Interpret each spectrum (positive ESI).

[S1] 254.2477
254.248 53 precursor
219.211 37 C16H27+
97.102 55 C7H13+
95.086 40 C7H11+
93.071 38 C7H9+
83.087 84 C6H11+
81.071 45 C6H9+
69.072 100 C5H9+
57.072 38
55.057 67
Result: Ion formula C16H32NO+; adduct and structure open. Eluted at 488 s.

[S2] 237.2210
237.219 100 precursor
163.038 66
149.023 49
116.970 68
95.085 53 C7H11+
83.087 68 C6H11+
81.071 61 C6H9+
79.056 59 C6H7+
69.071 58 C5H9+
55.058 60
Result: Ion formula C16H29O+; adduct and structure open. Eluted at 490 s.

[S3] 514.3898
514.395 51 precursor
497.366 18 C32H49O4+
496.377 25 C32H50NO3+
461.468 21
410.300 100
325.276 49 C20H37O3+
206.114 9
109.105 22
93.073 6
67.056 8
Result: The ion is best explained as C32H52NO4+. Eluted at 491 s.

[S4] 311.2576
279.231 50 C18H31O2+
251.234 44
183.137 100 C11H19O2+
169.158 49 C11H21O+
121.101 58 C9H13+
95.086 76 C7H11+
93.071 41 C7H9+
81.070 82 C6H9+
69.072 44 C5H9+
67.056 47
Result: Ion formula C19H35O3+; adduct and structure open. Eluted at 492 s.

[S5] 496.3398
496.336 100 precursor
479.396 38
478.334 34 C24H49NO6P+
243.255 9
184.074 81 C5H15NO4P+
125.002 11
104.107 50 C5H14NO+
89.060 7
86.098 9 C5H12N+
71.087 7 C5H11+
Result: LPC 16:0, C24H50NO7P, [M+H]+; lysophosphatidylcholine by its class-specific fragments. Eluted at 492 s.

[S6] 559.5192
280.264 89 C18H34NO+
263.238 100 C18H31O+
245.227 52 C18H29+
175.148 9 C13H19+
163.148 9 C12H19+
135.116 9 C10H15+
123.117 12 C9H15+
109.102 18 C8H13+
95.086 19 C7H11+
81.071 15 C6H9+
Result: Ion formula C36H67N2O2+; adduct and structure open. Eluted at 495 s.

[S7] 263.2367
263.237 51 precursor
245.228 15 C18H29+
123.115 14
109.100 39 C8H13+
95.085 71 C7H11+
93.069 25 C7H9+
91.054 20 C7H7+
81.070 100 C6H9+
79.056 18 C6H7+
67.055 78 C5H7+
Result: Ion formula C18H31O+; adduct and structure open. Likely class: Fatty Acyls. Eluted at 496 s.

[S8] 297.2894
280.261 46
263.235 79
245.224 56
109.101 55 C8H13+
95.087 91 C7H11+
83.086 45 C6H11+
81.071 100 C6H9+
79.056 39
69.072 60
67.056 59
Result: Ion formula C18H37N2O+; adduct and structure open. This ion alone may not settle the call. Eluted at 497 s.

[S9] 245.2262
245.226 38 precursor
161.133 34 C12H17+
133.103 40 C10H13+
119.086 34 C9H11+
105.071 66 C8H9+
93.071 43 C7H9+
91.055 100 C7H7+
81.070 39 C6H9+
79.055 36 C6H7+
67.054 35 C5H7+
Result: Ion formula C18H29+; adduct and structure open. Eluted at 499 s.

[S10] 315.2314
315.231 100 precursor
199.152 11
157.101 10 C12H13+
149.130 13
121.101 15 C9H13+
107.085 11 C8H11+
105.075 16
93.070 14 C7H9+
83.084 12 C6H11+
69.071 20 C5H9+
Result: Ion formula C21H31O2+; adduct and structure open. Eluted at 499 s.

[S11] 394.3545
377.324 5 C21H45O5+
376.307 14
195.122 100 C8H19O5+
177.112 13
151.098 8
133.086 46
114.092 6
107.070 5 C4H11O3+
89.061 65
45.036 20
Result: Likely formula C21H44O5 ([M+NH4]+, ion C21H48NO5+). Likely class: Organooxygen compounds. Eluted at 501 s.
Ranked candidates for C21H44O5 [M+NH4]+: 2-[2-[2-(2-tridecoxyethoxy)ethoxy]ethoxy]ethanol, CCCCCCCCCCCCCOCCOCCOCCOCCO (0.13); 2-[2-[2-(2-tridecan-7-yloxyethoxy)ethoxy]ethoxy]ethanol, CCCCCCC(CCCCCC)OCCOCCOCCOCCO (0.06); CCCCCCCCCCCC(C)OCCOCCOCCOCCO (in silico) (0.04); other (0.77)

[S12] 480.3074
462.298 19 C23H45NO6P+
419.259 12 C21H40O6P+
339.287 100 C21H39O3+
308.298 14
281.054 5
223.059 10
207.036 4
97.104 3
81.072 5
44.052 8
Result: lysophosphatidylethanolamine; LPE 18:1; C23H46NO7P; [M+H]+. Eluted at 501 s.

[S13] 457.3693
411.360 100 C29H47O+
205.197 25 C15H25+
203.180 45 C15H23+
191.179 40 C14H23+
189.165 23 C14H21+
163.148 30 C12H19+
135.116 19 C10H15+
109.102 24 C8H13+
98.984 18
95.086 28 C7H11+
Result: Likely formula C30H48O3 ([M+H]+, ion C30H49O3+). Likely class: Prenol lipids. Eluted at 508 s.
Ranked candidates for C30H48O3 [M+H]+: Oleanolic acid, CC1(C)CCC2(C(=O)O)CCC3(C)C(=CCC4C5(C)CCC(O)C(C)(C)C5CCC43C)C2C1 (0.30); Ursolic acid, CC1CCC2(C(=O)O)CCC3(C)C(=CCC4C5(C)CCC(O)C(C)(C)C5CCC43C)C2C1C (0.15); CC(C)=C1CCC2(C(=O)O)CCC3(C)C(CCC4C5(C)CCC(O)C(C)(C)C5CCC43C)C12 (0.08); 28-oxoallobetulin, CC1(C)CCC23CCC4(C)C(CCC5C6(C)CCC(O)C(C)(C)C6CCC54C)C2C1OC3=O (0.04); Maprounic acid, CC1(C)CCC2(C(=O)O)CC=C3C(C)(CCC4C3(C)CCC3C(C)(C)C(O)CCC43C)C2C1 (0.03); other (0.40)

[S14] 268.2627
268.263 82 precursor
233.227 42 C17H29+
97.102 73 C7H13+
95.086 55 C7H11+
93.070 46 C7H9+
83.087 85 C6H11+
81.070 51 C6H9+
69.071 100 C5H9+
57.072 41
55.056 69 C4H7+
Result: Level 3: related to FA 18:1 amide, with -CH2 (-14.0157 Da). Ion C17H34NO+, neutral C17H33NO. Likely change: one CH2 fewer (demethylated form or lower homolog). Eluted at 508 s.

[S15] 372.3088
267.989 50
263.232 83
245.222 71
175.149 58 C13H19+
121.100 53 C9H13+
109.098 72
95.085 89 C7H11+
91.056 43
81.070 100 C6H9+
67.054 60 C5H7+
Result: [M+NH4]+ of MG 18:2, C21H38O4. Eluted at 510 s.

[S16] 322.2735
305.247 100 C20H33O2+
221.151 17
179.143 21 C12H19O+
133.100 8 C10H13+
119.084 13
95.088 10
95.048 20 C6H7O+
91.053 10 C7H7+
81.071 14 C6H9+
57.071 10 C4H9+
Result: Ion formula C20H36NO2+; adduct and structure open. Eluted at 512 s.

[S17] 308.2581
273.269 36
133.099 78
107.085 42 C8H11+
105.070 42 C8H9+
95.086 100 C7H11+
93.070 83 C7H9+
83.085 34 C6H11+
81.069 100 C6H9+
79.057 70
67.055 93 C5H7+
Result: Ion formula C19H34NO2+; adduct and structure open. Eluted at 517 s.
Ranked candidates for C19H30O2 [M+NH4]+: Dihydrotestosterone, CC12CCC3C(CCC4CC(=O)CCC43C)C1CCC2O (0.07); androst-5-en-3beta,17beta-diol, CC12CCC(O)CC1=CCC1C2CCC2(C)C(O)CCC12 (0.05); Androsterone, CC12CCC3C(CCC4CC(O)CCC43C)C1CCC2=O (0.04); CC12CCC3C(CCC4CC(O)CCC43C)C1=CCC2O (0.03); other (0.81)

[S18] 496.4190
479.394 11 C26H55O7+
283.176 100 C12H27O7+
239.152 7
177.113 26
151.097 6 C6H15O4+
133.086 64
127.151 7
104.107 22
89.061 79
45.036 6
Result: Ion formula C26H58NO7+; adduct and structure open. Eluted at 519 s.

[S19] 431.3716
413.361 100 C25H49O4+
395.354 10 C25H47O3+
321.316 19 C22H41O+
303.306 12 C22H39+
163.151 9
135.116 8 C10H15+
97.101 10 C7H13+
83.086 11 C6H11+
81.072 9
69.071 10 C5H9+
Result: Likely formula C25H50O5 ([M+H]+, ion C25H51O5+). Likely class: Fatty Acyls. Eluted at 519 s.

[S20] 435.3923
435.392 23 precursor
418.365 11 C27H48NO2+
417.393 5
417.333 9
239.148 8
171.150 60 C9H19N2O+
157.084 3
154.122 100 C9H16NO+
109.101 8 C8H13+
69.074 4
Result: Ion formula C27H51N2O2+; adduct and structure open. Eluted at 519 s.

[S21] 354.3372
336.324 63 C22H42NO+
319.299 73 C22H39O+
109.100 50 C8H13+
97.102 48 C7H13+
95.086 100 C7H11+
93.069 37 C7H9+
83.087 52 C6H11+
81.070 96 C6H9+
69.073 59
67.057 45
Result: Ion formula C22H44NO2+; adduct and structure open. Eluted at 520 s.

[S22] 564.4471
529.412 100 C30H57O7+
511.394 6
455.377 31 C27H51O5+
437.363 46 C27H49O4+
381.340 20
363.328 13
345.314 4
335.327 4
317.328 2
81.072 2
Result: Likely formula C30H58O8 ([M+NH4]+, ion C30H62NO8+). Likely class: Glycerolipids. Eluted at 521 s.
Ranked candidates for C30H58O8 [M+NH4]+: bis(2,3-dihydroxypropyl) tetracosanedioate, O=C(CCCCCCCCCCCCCCCCCCCCCCC(=O)OCC(O)CO)OCC(O)CO (0.49); O=C(CCCCCCCCCCCCCCCCCCCCCCC(=O)OC(CO)CO)OC(CO)CO (in silico) (0.03); other (0.48)

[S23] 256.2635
256.261 100
116.106 24 C6H14NO+
102.091 55 C5H12NO+
88.076 75 C4H10NO+
74.061 31 C3H8NO+
69.071 17 C5H9+
57.071 29 C4H9+
55.056 12 C4H7+
43.057 27
41.042 23
Result: Palmitamide, C16H33NO, [M+H]+, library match (level 2). SMILES CCCCCCCCCCCCCCCC(N)=O Lipid shorthand: FA 16:0 amide. Branching and double-bond position are not determined by this spectrum. Compound class: Fatty Acyls. Eluted at 521 s.

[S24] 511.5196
257.821 2
257.196 9
257.143 5
257.073 13
256.932 7
256.263 100 C16H34NO+
116.108 3
102.092 7 C5H12NO+
88.077 8 C4H10NO+
Result: Ion formula C32H67N2O2+; adduct and structure open. Likely class: Fatty Acyls. Eluted at 524 s.

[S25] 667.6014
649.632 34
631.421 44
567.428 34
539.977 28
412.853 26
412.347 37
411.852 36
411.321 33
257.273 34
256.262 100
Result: No confident match or formula. Eluted at 524 s.

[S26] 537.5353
282.278 64 C18H36NO+
265.252 38 C18H33O+
256.263 100 C16H34NO+
247.242 37 C18H31+
149.133 10 C11H17+
135.117 12 C10H15+
121.101 8 C9H13+
97.102 12 C7H13+
95.086 9 C7H11+
83.087 10 C6H11+
Result: Ion formula C34H69N2O2+; adduct and structure open. Likely class: Fatty Acyls. Eluted at 525 s.

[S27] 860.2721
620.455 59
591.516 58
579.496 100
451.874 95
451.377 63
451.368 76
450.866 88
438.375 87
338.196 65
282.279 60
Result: Unassigned. Eluted at 526 s.

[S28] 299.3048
282.280 100 C18H36NO+
265.257 43
247.243 52
135.116 33 C10H15+
111.117 29 C8H15+
97.102 48 C7H13+
95.086 39 C7H11+
83.087 47 C6H11+
81.071 31 C6H9+
69.071 61 C5H9+
Result: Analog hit: FA 18:1 amide | [M+H]+ | delta +17.0265 | +H3N. That gives C18H39N2O+. Most simply ammonia added, most simply the ammonium adduct of the same compound, position undetermined. The scaffold is a hypothesis. Eluted at 528 s.

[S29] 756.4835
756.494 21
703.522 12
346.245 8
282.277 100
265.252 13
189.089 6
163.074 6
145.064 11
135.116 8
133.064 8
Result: Unassigned. Eluted at 530 s.

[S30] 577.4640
415.414 27
379.392 100 C26H51O+
361.381 33
296.295 14
111.117 16 C8H15+
109.102 12 C8H13+
97.102 22 C7H13+
95.086 13 C7H11+
83.086 13
81.071 11
Result: C32H64O8, [M+H]+: CC(O)CCCCCCCCCCCCCCCCCCCCCC(O)CCOC1OC(CO)C(O)C(O)C1O or an isomer (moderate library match). Branching and double-bond position are not determined by this spectrum. Eluted at 533 s.

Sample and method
Source given for the study: unidentified soil organisms
Instrument: TripleTOF 5600
Run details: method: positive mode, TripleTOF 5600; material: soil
Project: Nitrogen deposition soil samples
MassIVE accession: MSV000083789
